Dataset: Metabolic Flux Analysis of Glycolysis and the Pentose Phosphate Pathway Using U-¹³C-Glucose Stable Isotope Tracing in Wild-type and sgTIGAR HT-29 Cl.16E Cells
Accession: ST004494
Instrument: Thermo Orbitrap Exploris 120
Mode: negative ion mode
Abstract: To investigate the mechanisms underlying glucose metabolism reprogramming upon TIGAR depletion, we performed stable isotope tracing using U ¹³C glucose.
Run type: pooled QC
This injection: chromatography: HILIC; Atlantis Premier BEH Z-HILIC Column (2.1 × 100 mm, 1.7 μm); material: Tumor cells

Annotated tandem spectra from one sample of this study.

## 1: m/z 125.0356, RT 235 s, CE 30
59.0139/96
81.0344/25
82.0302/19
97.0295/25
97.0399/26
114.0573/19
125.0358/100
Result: Ion formula C5H5N2O2-; adduct and structure open. Estimated probability 0.96.
Fragment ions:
59.0139 = C2H3O2- (loss of C3H2N2)
82.0302 = C4H4NO- (loss of HNCO)
97.0399 = C4H5N2O- (loss of CO)
125.0358 = C5H5N2O2- precursor

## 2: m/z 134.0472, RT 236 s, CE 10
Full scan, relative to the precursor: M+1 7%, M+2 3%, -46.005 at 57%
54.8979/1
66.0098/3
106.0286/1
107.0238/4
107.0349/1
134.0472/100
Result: Ion formula C5H4N5-; adduct and structure open. Estimated probability 1.00.
Fragment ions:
106.0286 = C4H2N4-•
134.0472 = C5H4N5- precursor

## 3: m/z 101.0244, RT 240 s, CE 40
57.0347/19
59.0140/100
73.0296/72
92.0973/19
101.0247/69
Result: Ion formula C4H5O3-; adduct and structure open. Estimated probability 1.00.
Fragment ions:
57.0347 = C3H5O- (loss of CO2)
59.0140 = C2H3O2- (loss of C2H2O)
73.0296 = C3H5O2- (loss of CO)
101.0247 = C4H5O3- precursor

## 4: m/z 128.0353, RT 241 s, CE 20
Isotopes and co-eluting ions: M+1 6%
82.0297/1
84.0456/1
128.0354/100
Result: Ion formula C5H6NO3-; adduct and structure open. Likely class: Carboxylic acids and derivatives. Estimated probability 1.00.
Fragment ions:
82.0297 = C4H4NO- (loss of CH2O2)
84.0456 = C4H6NO- (loss of CO2)
128.0354 = C5H6NO3- precursor

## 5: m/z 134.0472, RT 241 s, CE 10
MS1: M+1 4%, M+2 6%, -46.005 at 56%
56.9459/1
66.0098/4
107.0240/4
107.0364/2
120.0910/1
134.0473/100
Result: Ion formula C5H4N5-; adduct and structure open. Estimated probability 1.00.
Fragment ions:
107.0364 = C4H3N4- (loss of HCN)
134.0473 = C5H4N5- precursor
